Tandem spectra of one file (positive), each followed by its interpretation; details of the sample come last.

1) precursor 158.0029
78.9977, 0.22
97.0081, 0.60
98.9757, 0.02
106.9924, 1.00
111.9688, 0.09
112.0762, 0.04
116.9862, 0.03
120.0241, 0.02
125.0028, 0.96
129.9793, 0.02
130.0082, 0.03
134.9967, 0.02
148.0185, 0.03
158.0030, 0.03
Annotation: Not annotated. It comes off at 1.1 min.

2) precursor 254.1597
75.0515, 0.05
84.9604, 0.24
87.0447, 1.00 "C4H7O2+ (loss of C6H17NO4)"
89.0603, 0.15 "C4H9O2+ (loss of C6H15NO4)"
90.9772, 0.27
103.0394, 0.24 "C4H7O3+ (loss of C6H17NO3)"
103.0757, 0.07 "C5H11O2+ (loss of C5H13NO4)"
163.0968, 0.59 "C7H15O4+ (loss of C3H9NO2)"
191.0916, 0.22 "C8H15O5+ (loss of C2H9NO)"
209.1021, 0.68 "C8H17O6+ (loss of C2H7N)"
212.9457, 0.35
230.9573, 0.20
Annotation: Ion C10H24NO6+, likely [M+NH4]+ of C10H20O6; structure open. Confidence 0.92. It comes off at 1.8 min.
Structure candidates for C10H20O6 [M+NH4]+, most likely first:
ethyl 2-[2-[2-(2-hydroxyethoxy)ethoxy]ethoxy]acetate, CCOC(=O)COCCOCCOCCO: 0.23
none of these: 0.77

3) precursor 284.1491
85.0290, 1.00 "C4H5O2+ (loss of C10H17NO3)"
89.0603, 0.04 "C4H9O2+ (loss of C10H13NO3)"
95.0495, 0.03
133.0862, 0.03
144.1019, 0.03
157.0495, 0.05 "C7H9O4+ (loss of C7H13NO)"
225.0759, 0.10 "C11H13O5+ (loss of C3H9N)"
239.1497, 0.05
269.3398, 0.01
284.1490, 0.47 "precursor"
Annotation: Best ion formula, uncertain: C14H22NO5+. Confidence 0.80. It comes off at 1.9 min.

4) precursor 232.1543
85.0290, 1.00 "C4H5O2+ (loss of C7H17NO2)"
88.0761, 0.03
97.0652, 0.01
106.0864, 0.01
109.0652, 0.03
109.1014, 0.02
137.0595, 0.01
137.0961, 0.01
144.1019, 0.03
151.0754, 0.07 "C9H11O2+ (loss of C2H11NO2)"
155.0704, 0.01
173.0810, 0.15 "C8H13O4+ (loss of C3H9N)"
180.0911, 0.01
197.0809, 0.08
208.9547, 0.02
214.1798, 0.01
232.1540, 0.39 "precursor"
Annotation: Level 3: CAR 4:0 | C11H21NO4 | [M+H]+. The spectrum gives chain length, not branching or attachment site. It comes off at 2.0 min.

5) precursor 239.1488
87.0448, 0.02
89.0603, 1.00 "C4H9O2+ (loss of C6H14O4)"
90.9772, 0.03
101.0601, 0.01
107.0713, 0.01
123.0804, 0.02
133.0860, 0.38 "C6H13O3+ (loss of C4H10O3)"
139.0756, 0.03
151.0968, 0.03
177.1125, 0.02
179.0691, 0.02
181.0848, 0.01
195.1229, 0.02
221.0784, 0.02
226.8291, 0.01
239.1494, 0.09 "precursor"
Annotation: Composition C10H23O6+; not identified further. Possibly formed in the source. Confidence 1.00. It comes off at 2.1 min.

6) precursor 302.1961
81.0705, 0.07 "C6H9+"
84.0814, 0.04 "C5H10N+"
102.0918, 1.00 "C5H12NO+"
123.1171, 0.27 "C9H15+ (loss of C6H13NO5)"
128.1072, 0.03
184.1699, 0.02
302.1962, 0.61 "precursor"
Annotation: Ion C15H28NO5+, likely [M+H]+ of C15H27NO5; structure open. Confidence 0.99. It comes off at 2.3 min.
Structure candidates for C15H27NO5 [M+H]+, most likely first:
CC1(C)CC(OC(=O)CCC(=O)O)CC(C)(C)N1CCO: 0.61
CC1(C)CC(O)CC(C)(C)N1CCOC(=O)CCC(=O)O: 0.05
CCON1C(C)(C)CC(OC(=O)CCC(=O)O)CC1(C)C: 0.04
CC(O)N1C(C)(C)CC(OC(=O)CCC(=O)O)CC1(C)C: 0.03
none of these: 0.27

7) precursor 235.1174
87.0446, 0.57 "C4H7O2+ (loss of C6H12O4)"
89.0603, 0.36 "C4H9O2+ (loss of C6H10O4)"
90.9769, 0.04
99.0445, 0.04
99.9874, 0.04
103.0394, 1.00 "C4H7O3+ (loss of C6H12O3)"
103.0759, 0.10 "C5H11O2+ (loss of C5H8O4)"
113.0602, 0.13 "C6H9O2+ (loss of C4H10O4)"
121.0864, 0.11 "C5H13O3+ (loss of C5H6O3)"
123.0805, 0.05
131.0704, 0.15 "C6H11O3+ (loss of C4H8O3)"
133.0862, 0.14 "C6H13O3+ (loss of C4H6O3)"
147.0652, 0.04
152.9471, 0.05
Annotation: Composition C10H19O6+; not identified further. Confidence 0.99. It comes off at 2.3 min.

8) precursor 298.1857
85.0290, 0.08 "C4H5O2+"
87.0447, 0.47 "C4H7O2+"
89.0603, 0.44 "C4H9O2+"
103.0394, 0.78 "C4H7O3+ (loss of C8H21NO4)"
103.0758, 0.07 "C5H11O2+ (loss of C7H17NO5)"
107.0706, 0.03
119.0706, 0.02
121.0862, 0.27 "C5H13O3+ (loss of C7H15NO4)"
131.0705, 0.29 "C6H11O3+ (loss of C6H17NO4)"
133.0861, 0.53 "C6H13O3+ (loss of C6H15NO4)"
136.0620, 0.03
137.0594, 0.01
147.0652, 0.13 "C6H11O4+ (loss of C6H17NO3)"
151.0966, 0.06 "C6H15O4+ (loss of C6H13NO3)"
163.0966, 0.03
165.0756, 0.01
175.0968, 0.04
177.1122, 0.03
191.0915, 0.02
195.1229, 0.01
207.1228, 0.54 "C9H19O5+ (loss of C3H9NO2)"
235.1177, 0.33 "C10H19O6+ (loss of C2H9NO)"
253.1283, 1.00 "C10H21O7+ (loss of C2H7N)"
263.1489, 0.01
Annotation: Ion C12H28NO7+, likely [M+NH4]+ of C12H24O7; structure open. Confidence 0.97. It comes off at 2.5 min.
Structure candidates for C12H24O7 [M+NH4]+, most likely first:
CCOC(=O)COCCOCCOCCOCCO: 0.48
none of these: 0.52

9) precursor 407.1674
87.0446, 0.04
89.0603, 0.86 "C4H9O2+"
98.9849, 0.09 "H4O4P+"
125.0001, 1.00 "C2H6O4P+"
133.0860, 0.54 "C6H13O3+"
169.0262, 0.35 "C4H10O5P+"
177.1130, 0.09 "C8H17O4+"
213.0533, 0.10 "C6H14O6P+ (loss of C8H18O5)"
231.0638, 0.03
233.0435, 0.03
257.0797, 0.08 "C8H18O7P+ (loss of C6H14O4)"
301.1065, 0.04 "C10H22O8P+ (loss of C4H10O3)"
Annotation: Ion C14H32O11P+, likely [M+H]+ of C14H31O11P; structure open. Confidence 0.99. It comes off at 2.5 min.
Structure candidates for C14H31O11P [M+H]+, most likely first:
O=P(O)(O)OCCOCCOCCOCCOCCOCCOCCO (in silico): 0.20
none of these: 0.80

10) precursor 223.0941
75.0114, 0.01
87.0444, 0.01
89.0603, 0.58 "C4H9O2+ (loss of C6H7NaO2)"
90.9770, 0.01
103.0395, 0.03 "C4H7O3+ (loss of C6H9NaO)"
103.0755, 0.01
107.0706, 0.03 "C4H11O3+ (loss of C6H5NaO)"
117.0543, 0.01
121.0627, 0.02
123.0803, 0.01
125.0213, 0.13 "C4H6NaO3+ (loss of C6H10O)"
133.0861, 0.22 "C6H13O3+ (loss of C4H3NaO)"
151.0966, 0.04 "C6H15O4+ (loss of C4HNa)"
153.1029, 0.01
176.9809, 0.06
177.1116, 0.02
179.0674, 0.01
184.8360, 0.01
195.1229, 0.12
199.9963, 0.05
205.1342, 0.02
223.0942, 1.00 "precursor"
Annotation: Ion C10H16NaO4+, likely [M+Na]+ of C10H16O4; structure open. Confidence 0.90. It comes off at 2.5 min.

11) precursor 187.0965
79.0549, 0.08 "C6H7+ (loss of C3H8O4)"
81.0705, 0.34 "C6H9+ (loss of C3H6O4)"
95.0862, 0.02
99.0810, 0.03
105.9353, 0.01
109.0652, 1.00 "C7H9O+ (loss of C2H6O3)"
111.0444, 0.11 "C6H7O2+ (loss of C3H8O2)"
123.0807, 0.33
127.0756, 0.08 "C7H11O2+ (loss of C2H4O2)"
141.0912, 0.05 "C8H13O2+ (loss of CH2O2)"
163.9404, 0.02
169.0861, 0.07 "C9H13O3+ (loss of H2O)"
Annotation: Ion C9H15O4+, likely [M+H]+ of C9H14O4; structure open. Confidence 0.89. It comes off at 2.6 min.

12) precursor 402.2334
81.0344, 0.13 "C5H5O+"
83.0498, 0.25 "C5H7O+"
85.0291, 0.08 "C4H5O2+"
87.0447, 0.67 "C4H7O2+"
89.0603, 1.00 "C4H9O2+"
95.0498, 0.10 "C6H7O+"
99.0444, 0.31 "C5H7O2+"
107.0712, 0.10 "C4H11O3+"
111.0445, 0.74 "C6H7O2+"
113.0606, 0.12 "C6H9O2+"
129.0548, 0.36 "C6H9O3+"
131.0713, 0.15 "C6H11O3+"
133.0861, 0.61 "C6H13O3+"
137.0602, 0.06 "C8H9O2+"
140.0695, 0.07
151.0973, 0.17 "C6H15O4+"
155.0704, 0.25 "C8H11O3+"
173.0820, 0.17 "C8H13O4+"
177.1133, 0.10 "C8H17O4+"
191.0920, 0.12 "C8H15O5+"
195.1229, 0.29 "C8H19O5+"
199.0981, 0.12
235.1173, 0.08
239.1499, 0.12 "C10H23O6+ (loss of C6H13NO4)"
279.1447, 0.09
355.8397, 0.05
385.2070, 0.78 "C16H33O10+ (loss of NH3)"
385.2520, 0.07
Annotation: Ion C16H36NO10+, likely [M+NH4]+ of C16H32O10; structure open. Confidence 0.94. It comes off at 2.6 min.

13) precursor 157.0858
79.0549, 0.03
91.0549, 0.01
93.0704, 0.10 "C7H9+ (loss of CH2O2 + H2O)"
95.0498, 0.01
95.0861, 0.04
97.0653, 1.00 "C6H9O+ (loss of C2H4O2)"
99.0445, 0.02
111.0808, 0.32 "C7H11O+ (loss of CH2O2)"
115.0757, 0.02
139.0755, 0.06 "C8H11O2+ (loss of H2O)"
Annotation: Composition C8H13O3+; not identified further. Confidence 1.00. It comes off at 2.9 min.

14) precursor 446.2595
81.0341, 0.17 "C5H5O+"
83.0498, 0.17 "C5H7O+"
85.0291, 0.07 "C4H5O2+"
87.0446, 0.56 "C4H7O2+"
89.0603, 1.00 "C4H9O2+"
95.0497, 0.11 "C6H7O+"
99.0447, 0.26 "C5H7O2+"
101.0603, 0.06 "C5H9O2+"
111.0444, 0.65 "C6H7O2+"
113.0603, 0.17 "C6H9O2+"
117.0551, 0.06 "C5H9O3+"
129.0548, 0.22 "C6H9O3+"
131.0704, 0.07 "C6H11O3+"
133.0860, 0.67 "C6H13O3+"
137.0601, 0.08 "C8H9O2+"
151.0969, 0.10 "C6H15O4+"
155.0703, 0.38 "C8H11O3+"
173.0808, 0.13 "C8H13O4+"
177.1128, 0.13 "C8H17O4+"
195.1228, 0.21 "C8H19O5+"
199.0964, 0.16 "C10H15O4+"
217.1070, 0.06 "C10H17O5+"
235.1181, 0.05 "C10H19O6+"
239.1491, 0.11 "C10H23O6+"
243.1233, 0.07 "C12H19O5+"
287.1500, 0.06
323.1693, 0.05
429.2329, 0.53 "C18H37O11+ (loss of NH3)"
Annotation: Ion C18H40NO11+, likely [M+NH4]+ of C18H36O11; structure open. Confidence 0.98. It comes off at 3.0 min.

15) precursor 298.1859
87.0447, 1.00 "C4H7O2+"
89.0603, 0.10 "C4H9O2+"
95.0496, 0.01
103.0396, 0.01
103.0757, 0.01
113.0599, 0.01
131.0703, 0.07 "C6H11O3+ (loss of C6H17NO4)"
133.0862, 0.05 "C6H13O3+ (loss of C6H15NO4)"
151.0965, 0.01
157.0861, 0.03
175.0966, 0.23
232.9286, 0.01
233.9321, 0.01
239.1503, 0.01
252.1716, 0.01
253.1654, 0.04
263.1497, 0.04 "C12H23O6+ (loss of H2O + NH3)"
280.1545, 0.01
Annotation: Ion C12H28NO7+, likely [M+NH4]+ of C12H24O7; structure open. Confidence 0.99. It comes off at 3.0 min.
Structure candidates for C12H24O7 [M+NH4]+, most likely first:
O=CCOCCOCCOCCOCCOCCO: 0.19
1,4,7,10,13,16-hexaoxacyclooctadecan-2-ol, OC1COCCOCCOCCOCCOCCO1: 0.06
none of these: 0.75

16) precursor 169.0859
79.0548, 0.10 "C6H7+ (loss of C3H6O3)"
81.0705, 0.41 "C6H9+ (loss of C3H4O3)"
86.9563, 0.01
95.0497, 0.01 "C6H7O+ (loss of C3H6O2)"
95.0860, 0.02
99.0809, 0.02
109.0651, 1.00 "C7H9O+ (loss of C2H4O2)"
111.0444, 0.13 "C6H7O2+ (loss of C3H6O)"
123.0806, 0.43
127.0755, 0.09 "C7H11O2+ (loss of C2H2O)"
141.0910, 0.05
151.0754, 0.03 "C9H11O2+ (loss of H2O)"
169.0860, 0.09 "precursor"
Annotation: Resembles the [M+H-H2O]+ spectrum of Vanylglycol (COc1cc(C(O)CO)ccc1O, m/z 167.0703); the precursor differs by +H2. That gives C9H13O3+. The formula is firmer than the structure. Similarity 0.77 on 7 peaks. It comes off at 3.1 min.

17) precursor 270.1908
87.0446, 0.02
89.0603, 0.71 "C4H9O2+ (loss of C7H19NO4)"
103.0759, 1.00 "C5H11O2+ (piece *CCOCCOC)"
107.0706, 0.01
133.0861, 0.46 "C6H13O3+ (loss of C5H15NO3)"
147.1017, 0.28 "C7H15O3+ (piece *CCOCCOCCOC)"
165.1125, 0.03
177.1123, 0.08 "C8H17O4+ (loss of C3H11NO2)"
209.1384, 0.04
253.1647, 0.68 "C11H25O6+ (loss of NH3)"
Annotation: Best structure, with high confidence: 2,5,8,11,14-Pentaoxahexadecan-16-ol, COCCOCCOCCOCCOCCO (C11H24O6, [M+NH4]+). Class: Organooxygen compounds. Confidence 0.95. It comes off at 3.2 min.
Structure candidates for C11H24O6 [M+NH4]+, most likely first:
2,5,8,11,14-Pentaoxahexadecan-16-ol, COCCOCCOCCOCCOCCO: 0.95
none of these: 0.05

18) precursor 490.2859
81.0341, 0.19 "C5H5O+"
83.0498, 0.21 "C5H7O+"
87.0447, 0.52 "C4H7O2+"
89.0603, 1.00 "C4H9O2+"
95.0498, 0.16 "C6H7O+"
99.0446, 0.30 "C5H7O2+"
107.0708, 0.04 "C4H11O3+"
111.0445, 0.84 "C6H7O2+"
113.0602, 0.19 "C6H9O2+"
117.0551, 0.07 "C5H9O3+"
125.0603, 0.06 "C7H9O2+"
127.0758, 0.04 "C7H11O2+"
129.0550, 0.16 "C6H9O3+"
131.0708, 0.08 "C6H11O3+"
133.0861, 0.80 "C6H13O3+"
137.0598, 0.12 "C8H9O2+"
151.0964, 0.10 "C6H15O4+"
155.0703, 0.51 "C8H11O3+"
173.0809, 0.16 "C8H13O4+"
175.0968, 0.04 "C8H15O4+"
177.1121, 0.13 "C8H17O4+"
195.1229, 0.20 "C8H19O5+"
199.0966, 0.25 "C10H15O4+"
239.1490, 0.14 "C10H23O6+"
243.1230, 0.11 "C12H19O5+"
283.1763, 0.05 "C12H27O7+"
287.1500, 0.06
473.2599, 0.47 "C20H41O12+ (loss of NH3)"
Annotation: Ion C20H44NO12+, likely [M+NH4]+ of C20H40O12; structure open. Confidence 0.97. It comes off at 3.2 min.

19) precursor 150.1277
91.0548, 1.00 "C7H7+ (loss of C3H9N)"
119.0858, 0.32 "C9H11+ (loss of CH5N)"
122.0195, 0.02
150.1278, 0.13 "precursor"
Annotation: Composition C10H16N+; not identified further. Confidence 1.00. It comes off at 3.3 min.

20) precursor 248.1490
79.0549, 0.13 "C6H7+ (loss of C5H15NO5)"
81.0706, 0.09 "C6H9+ (loss of C5H13NO5)"
91.0546, 0.11 "C7H7+ (loss of C4H15NO5)"
95.0496, 0.14 "C6H7O+ (loss of C5H15NO4)"
97.0652, 0.30 "C6H9O+ (loss of C5H13NO4)"
109.0649, 0.15 "C7H9O+ (loss of C4H13NO4)"
111.0444, 0.34 "C6H7O2+ (loss of C5H15NO3)"
123.0807, 0.18
125.0601, 0.28 "C7H9O2+ (loss of C4H13NO3)"
129.0913, 0.24 "C7H13O2+ (loss of C4H9NO3)"
135.0443, 0.20 "C8H7O2+ (loss of C3H15NO3)"
135.0805, 0.13 "C9H11O+ (loss of C2H11NO4)"
139.0754, 0.11 "C8H11O2+ (loss of C3H11NO3)"
149.0603, 0.10 "C9H9O2+ (loss of C2H13NO3)"
149.0966, 0.14 "C10H13O+ (loss of CH9NO4)"
153.0548, 0.27 "C8H9O3+ (loss of C3H13NO2)"
153.0912, 0.16 "C9H13O2+ (loss of C2H9NO3)"
155.0703, 0.22 "C8H11O3+ (loss of C3H11NO2)"
167.0708, 0.16 "C9H11O3+ (loss of C2H11NO2)"
169.0860, 0.20 "C9H13O3+ (loss of C2H9NO2)"
171.0652, 1.00 "C8H11O4+ (loss of C3H11NO)"
177.0908, 0.19 "C11H13O2+ (loss of H9NO3)"
195.1018, 0.37 "C11H15O3+ (loss of 2 H2O + NH3)"
213.0755, 0.19
213.1124, 0.31 "C11H17O4+ (loss of H2O + NH3)"
230.1182, 0.12
230.1754, 0.13
231.0867, 0.32
Annotation: Ion C11H22NO5+, likely [M+NH4]+ of C11H18O5; structure open. Confidence 0.96. It comes off at 3.3 min.

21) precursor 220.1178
79.0549, 0.01
97.0653, 0.81 "C6H9O+ (loss of C3H9NO4)"
101.0601, 0.02
115.0757, 1.00 "C6H11O2+ (loss of C3H7NO3)"
125.0599, 0.20 "C7H9O2+ (loss of C2H9NO3)"
127.0757, 0.01
143.0704, 0.31 "C7H11O3+ (loss of C2H7NO2)"
161.0808, 0.01
167.1074, 0.01
202.1804, 0.01
203.0914, 0.07 "C9H15O5+ (loss of NH3)"
Annotation: Ion C9H18NO5+, likely [M+NH4]+ of C9H14O5; structure open. Confidence 0.96. It comes off at 3.3 min.

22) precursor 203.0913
79.0549, 0.03
97.0653, 1.00 "C6H9O+ (loss of C3H6O4)"
115.0757, 0.61 "C6H11O2+ (loss of C3H4O3)"
125.0600, 0.17 "C7H9O2+ (loss of C2H6O3)"
143.0704, 0.06 "C7H11O3+ (loss of C2H4O2)"
Annotation: Composition C9H15O5+; not identified further. Confidence 0.99. It comes off at 3.3 min.

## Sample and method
Mass spectrometer: Q Exactive
Run type: blank
Study: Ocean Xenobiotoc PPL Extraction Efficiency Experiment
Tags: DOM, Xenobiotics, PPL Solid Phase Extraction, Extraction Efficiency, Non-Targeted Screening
